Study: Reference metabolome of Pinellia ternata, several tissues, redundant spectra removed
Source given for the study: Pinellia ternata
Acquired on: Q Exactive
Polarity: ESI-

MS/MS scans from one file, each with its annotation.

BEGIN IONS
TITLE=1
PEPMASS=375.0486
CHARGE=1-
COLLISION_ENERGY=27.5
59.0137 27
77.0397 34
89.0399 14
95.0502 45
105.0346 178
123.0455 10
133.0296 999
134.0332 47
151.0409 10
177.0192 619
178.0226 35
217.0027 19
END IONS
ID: C15H16ClO9-; most likely C15H16O9 as [M+Cl]-. No structure assigned. Estimated probability 0.97.
Chance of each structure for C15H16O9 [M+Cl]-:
- Esculin, O=c1ccc2cc(OC3OC(CO)C(O)C(O)C3O)c(O)cc2o1 (22%)
- O=c1ccc2cc(OC3OC(CO)C(O)C(O)C3O)cc(O)c2o1 (16%)
- Cichoriin, O=c1ccc2cc(O)c(OC3OC(CO)C(O)C(O)C3O)cc2o1 (7%)
- O=c1cc(OC2OC(CO)C(O)C(O)C2O)c2cccc(O)c2o1 (5%)
- O=c1ccc2c(O)cc(OC3OC(CO)C(O)C(O)C3O)cc2o1 (4%)
- not listed (46%)
Assigned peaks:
- 95.0502 C6H7O-
- 105.0346 C7H5O-
- 133.0296 C8H5O2-
- 177.0192 C9H5O4-

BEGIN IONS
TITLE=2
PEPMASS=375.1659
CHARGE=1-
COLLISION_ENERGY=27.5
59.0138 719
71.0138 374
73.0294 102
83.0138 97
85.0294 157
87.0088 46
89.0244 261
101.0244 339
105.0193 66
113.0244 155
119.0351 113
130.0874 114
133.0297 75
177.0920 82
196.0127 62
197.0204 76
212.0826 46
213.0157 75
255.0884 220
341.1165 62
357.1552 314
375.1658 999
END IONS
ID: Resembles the [M-H]- spectrum of a known compound (CC1=C(COC2OC(CO)C(O)C(O)C2O)C(C(CO)C(=O)O)CC1, m/z 361.1504); the precursor differs by +CH2. That gives C17H28O9 ([M-H]-). The formula is firmer than the structure.
Assigned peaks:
- 59.0138 C2H3O2-
- 71.0138 C3H3O2-
- 73.0294 C3H5O2-
- 83.0138 C4H3O2-
- 85.0294 C4H5O2-
- 87.0088 C3H3O3-
- 89.0244 C3H5O3-
- 101.0244 C4H5O3-
- 113.0244 C5H5O3-
- 119.0351 C4H7O4-
- 177.0920 C11H13O2-
- 357.1552 C17H25O8-
- 375.1658 C17H27O9- (precursor)

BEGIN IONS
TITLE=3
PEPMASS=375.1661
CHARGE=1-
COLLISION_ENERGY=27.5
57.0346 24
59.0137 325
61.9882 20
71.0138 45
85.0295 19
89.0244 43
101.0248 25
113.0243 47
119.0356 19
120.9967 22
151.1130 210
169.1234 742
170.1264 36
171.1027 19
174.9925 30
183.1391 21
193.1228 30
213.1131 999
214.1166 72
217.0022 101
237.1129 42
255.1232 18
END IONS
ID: C17H27O9-; most likely C17H28O9 as [M-H]-. No structure assigned. Estimated probability 0.99.
Assigned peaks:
- 59.0137 C2H3O2-
- 71.0138 C3H3O2-
- 89.0244 C3H5O3-
- 113.0243 C5H5O3-
- 151.1130 C10H15O-
- 169.1234 C10H17O2-
- 213.1131 C11H17O4-
- 237.1129 C13H17O4-

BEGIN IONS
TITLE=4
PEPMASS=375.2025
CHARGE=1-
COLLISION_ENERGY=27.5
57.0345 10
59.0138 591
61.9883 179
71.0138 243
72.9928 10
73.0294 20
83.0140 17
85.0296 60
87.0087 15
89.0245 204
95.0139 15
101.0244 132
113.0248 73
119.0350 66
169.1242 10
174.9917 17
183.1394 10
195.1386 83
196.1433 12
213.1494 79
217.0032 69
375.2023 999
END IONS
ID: Ion formula C18H31O8-; adduct and structure open. Estimated probability 1.00.
Assigned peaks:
- 59.0138 C2H3O2-
- 71.0138 C3H3O2-
- 85.0296 C4H5O2-
- 89.0245 C3H5O3-
- 101.0244 C4H5O3-
- 113.0248 C5H5O3-
- 119.0350 C4H7O4-
- 195.1386 C12H19O2-
- 213.1494 C12H21O3-
- 375.2023 C18H31O8- (precursor)

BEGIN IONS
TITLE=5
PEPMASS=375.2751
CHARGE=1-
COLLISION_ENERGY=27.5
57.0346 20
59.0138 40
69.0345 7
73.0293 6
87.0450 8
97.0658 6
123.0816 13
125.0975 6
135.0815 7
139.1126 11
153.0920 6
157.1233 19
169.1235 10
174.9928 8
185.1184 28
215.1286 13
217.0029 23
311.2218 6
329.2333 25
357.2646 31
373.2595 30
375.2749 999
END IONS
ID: C20H39O6-; most likely C20H40O6 as [M-H]-. No structure assigned. Estimated probability 0.98.
Assigned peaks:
- 57.0346 C3H5O-
- 59.0138 C2H3O2-
- 69.0345 C4H5O-
- 73.0293 C3H5O2-
- 87.0450 C4H7O2-
- 97.0658 C6H9O-
- 123.0816 C8H11O-
- 125.0975 C8H13O-
- 135.0815 C9H11O-
- 139.1126 C9H15O-
- 153.0920 C9H13O2-
- 157.1233 C9H17O2-
- 169.1235 C10H17O2-
- 185.1184 C10H17O3-
- 215.1286 C11H19O4-
- 329.2333 C18H33O5-
- 357.2646 C20H37O5-
- 375.2749 C20H39O6- (precursor)

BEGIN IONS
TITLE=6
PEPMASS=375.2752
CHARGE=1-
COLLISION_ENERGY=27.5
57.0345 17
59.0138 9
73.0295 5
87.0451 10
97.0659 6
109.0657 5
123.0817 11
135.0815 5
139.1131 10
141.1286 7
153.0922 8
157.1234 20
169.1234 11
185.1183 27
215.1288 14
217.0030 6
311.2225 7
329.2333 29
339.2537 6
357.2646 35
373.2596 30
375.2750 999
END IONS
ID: C20H39O6-; most likely C20H40O6 as [M-H]-. No structure assigned. Estimated probability 1.00.
Assigned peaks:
- 57.0345 C3H5O-
- 59.0138 C2H3O2-
- 73.0295 C3H5O2-
- 87.0451 C4H7O2-
- 97.0659 C6H9O-
- 109.0657 C7H9O-
- 123.0817 C8H11O-
- 135.0815 C9H11O-
- 139.1131 C9H15O-
- 141.1286 C9H17O-
- 153.0922 C9H13O2-
- 157.1234 C9H17O2-
- 169.1234 C10H17O2-
- 185.1183 C10H17O3-
- 215.1288 C11H19O4-
- 311.2225 C18H31O4-
- 329.2333 C18H33O5-
- 339.2537 C20H35O4-
- 357.2646 C20H37O5-
- 375.2750 C20H39O6- (precursor)

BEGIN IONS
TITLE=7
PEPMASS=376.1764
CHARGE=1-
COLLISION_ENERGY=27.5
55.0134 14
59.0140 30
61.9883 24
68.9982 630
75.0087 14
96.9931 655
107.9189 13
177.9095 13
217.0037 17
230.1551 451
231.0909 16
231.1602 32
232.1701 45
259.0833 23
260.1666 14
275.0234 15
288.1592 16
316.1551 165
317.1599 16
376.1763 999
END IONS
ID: Ion formula probably C20H26NO6-. Estimated probability 0.67.
Assigned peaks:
- 59.0140 C2H3O2-
- 68.9982 C3HO2-
- 96.9931 C4HO3-
- 230.1551 C15H20NO-
- 232.1701 C15H22NO-
- 316.1551 C18H22NO4-
- 376.1763 C20H26NO6- (precursor)

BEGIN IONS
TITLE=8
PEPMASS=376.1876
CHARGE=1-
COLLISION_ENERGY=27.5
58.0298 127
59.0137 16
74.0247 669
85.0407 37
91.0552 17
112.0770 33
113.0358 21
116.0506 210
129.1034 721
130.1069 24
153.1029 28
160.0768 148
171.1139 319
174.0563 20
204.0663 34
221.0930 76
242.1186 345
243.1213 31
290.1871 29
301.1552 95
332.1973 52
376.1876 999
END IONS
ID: C19H26N3O5-; most likely C19H27N3O5 as [M-H]-. No structure assigned. Class: Polypeptides. Estimated probability 1.00.
Chance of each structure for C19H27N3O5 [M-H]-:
- CC(=O)NC(CC(C)C)C(=O)NC(Cc1ccccc1)C(=O)NCC(=O)O (49%)
- not listed (51%)
Assigned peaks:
- 58.0298 C2H4NO-
- 74.0247 C2H4NO2-
- 85.0407 C3H5N2O-
- 112.0770 C6H10NO-
- 116.0506 C8H6N-
- 129.1034 C6H13N2O-
- 160.0768 C10H10NO-
- 171.1139 C8H15N2O2-
- 204.0663 C11H10NO3-
- 221.0930 C11H13N2O3-
- 242.1186 C15H16NO2-
- 290.1871 C16H24N3O2-
- 301.1552 C17H21N2O3-
- 332.1973 C18H26N3O3-
- 376.1876 C19H26N3O5- (precursor)
